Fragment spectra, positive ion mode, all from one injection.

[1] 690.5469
INTENSE [25-100%]	549.4825 / 528.4992 [C32H66NO4+] / 184.0730 [C5H15NO4P+] / 637.5396 / 548.4791 [C31H67NO4P+] / 510.5114 / 510.4933
MODERATE [5-25%]	411.3530 / 510.4733 / 135.1165 [C10H15+] / 89.0616 / 673.5493
FAINT [0-5%]	60.0844 / 102.1282 [C6H16N+]
Assignment: Lipid: PC O-30:1 (C38H76NO7P, [M+H]+). RT = 10.4 min

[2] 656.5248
INTENSE [25-100%]	337.2754 [C21H37O3+] / 335.2590 [C21H35O3+] / 639.4984 [C41H67O5+ loss of NH3] / 621.4892 [C41H65O4+ loss of H2O + NH3] / 287.2367 [C20H31O+] / 361.2672 / 638.6266
MODERATE [5-25%]	638.5909 / 656.5201 [C41H70NO5+ precursor] / 119.0876 / 603.5726 / 359.2587 [C23H35O3+] / 339.2769 / 584.5616 / 638.5519 / 187.1440 / 95.0855 [C7H11+] / 269.2399 / 173.1360 / 159.1158 / 267.2119 [C20H27+] / 199.1605 / 163.1512 / 638.5036 / 81.0724 / 363.2873 / 384.3302 / 105.0708 [C8H9+] / 147.1185 / 189.1255 / 183.1128 / 129.0769 / 171.1235 / 93.0718 / 135.1160 [C10H15+] / 621.5736
Assignment: diacylglycerol; DG 38:7; C41H66O5; [M+NH4]+. RT = 10.5 min

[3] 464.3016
INTENSE [25-100%]	147.0815 [C10H11O+] / 133.0657 [C9H9O+] / 405.2371 / 464.3040 [C26H42NO6+ precursor] / 181.0852 [C10H13O3+] / 107.0480 / 109.0652 [C7H9O+] / 145.0654 [C10H9O+]
MODERATE [5-25%]	119.0886 / 165.0921 [C10H13O2+] / 97.0677 / 105.0727 / 123.0817 [C8H11O+] / 75.0473 / 149.0249 [C8H5O3+] / 121.0642 [C8H9O+] / 131.1087 / 123.0749 / 81.0774 / 74.0973
FAINT [0-5%]	79.0556 / 163.0703
Assignment: Ion formula C26H42NO6+; adduct and structure open. (p = 0.95). RT = 10.6 min

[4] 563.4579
INTENSE [25-100%]	360.3267 [C24H42NO+] / 563.4574 [C37H59N2O2+ precursor] / 276.2335 [C18H30NO+] / 318.2795 [C21H36NO+]
MODERATE [5-25%]	381.2874 / 339.2438 [C22H31N2O+] / 297.2002 / 521.4139 [C34H53N2O2+ loss of C3H6] / 94.0666 [C6H8N+]
FAINT [0-5%]	546.2636 / 342.3147
Assignment: C37H59N2O2+; most likely C37H58N2O2 as [M+H]+. No structure assigned. Likely class: Benzene and substituted derivatives. (p = 0.97). RT = 10.6 min.
Chance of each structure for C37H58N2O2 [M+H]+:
  CCCCCCCCCCCC(=O)N(C(=O)Nc1c(C(C)C)cccc1C(C)C)c1c(C(C)C)cccc1C(C)C (in silico) (0.15)
  other (0.85)

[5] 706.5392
INTENSE [25-100%]	184.0739 [C5H15NO4P+] / 688.5973
MODERATE [5-25%]	689.6318 / 661.4506 / 565.4711 / 404.3773 [C23H50NO4+] / 86.0983 / 610.3223 / 387.3276 [C26H43O2+] / 671.6342
FAINT [0-5%]	97.1031 / 653.5716
Assignment: Level 3: PC 30:0 | C38H76NO8P | [M+H]+. RT = 10.6 min

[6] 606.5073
INTENSE [25-100%]	571.4731 [C37H63O4+ loss of H2O + NH3] / 311.2580 [C19H35O3+] / 606.5086 [C37H68NO5+ precursor] / 335.2587 [C21H35O3+] / 309.2408 [C19H33O3+] / 261.2205 [C18H29O+] / 337.2805 / 588.5245
MODERATE [5-25%]	163.1484 [C12H19+] / 91.0529 / 589.4589 / 588.4501 / 334.2438 / 135.1150 / 105.0677 / 589.4826 [C37H65O5+ loss of NH3] / 81.0731 / 109.1022 [C8H13+] / 175.1535 / 149.1337 [C11H17+] / 588.5142 / 145.0959 / 83.0846 [C6H11+] / 79.0498 / 121.1012 [C9H13+] / 111.0798 [C7H11O+] / 107.0866 [C8H11+] / 353.2597 / 145.0628 / 311.2801 / 264.1571 / 263.1548 / 243.2085 / 229.2000 / 95.0886 / 195.0348
Assignment: diacylglycerol; DG 34:4; C37H64O5; [M+NH4]+. Sum composition; the individual chains are not resolved. RT = 10.7 min

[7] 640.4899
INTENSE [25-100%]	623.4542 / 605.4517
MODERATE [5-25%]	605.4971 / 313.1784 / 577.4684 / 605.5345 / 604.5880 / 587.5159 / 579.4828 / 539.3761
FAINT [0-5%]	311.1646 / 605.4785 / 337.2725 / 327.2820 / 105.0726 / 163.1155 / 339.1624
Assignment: No confident match or formula. RT = 10.7 min

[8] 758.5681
INTENSE [25-100%]	758.5731 [C42H81NO8P+ precursor] / 184.0734 [C5H15NO4P+]
MODERATE [5-25%]	695.6413 / 667.6064 / 681.6229 / 726.6199
FAINT [0-5%]	395.3486 / 386.3433 [C26H44NO+] / 400.3637 / 685.6249 / 663.5806 / 713.6614 / 381.3907 / 74.0981 / 699.6476 / 429.3819 / 401.3528 / 412.3661 / 414.3723 / 311.2610 / 384.3310 / 726.5578 / 713.6345 / 195.0341 / 645.6036 / 723.5196 / 417.3759 / 740.5870
Assignment: Fragments are those of a phosphatidylcholine. Mass fits PC 34:2, C42H80NO8P, as [M+H]+. RT = 10.7 min

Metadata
Source given for the study: unidentified soil organisms
Instrument: TripleTOF 5600
Method: positive mode, TripleTOF 5600
Material: soil
Dataset: Nitrogen deposition soil samples
Repository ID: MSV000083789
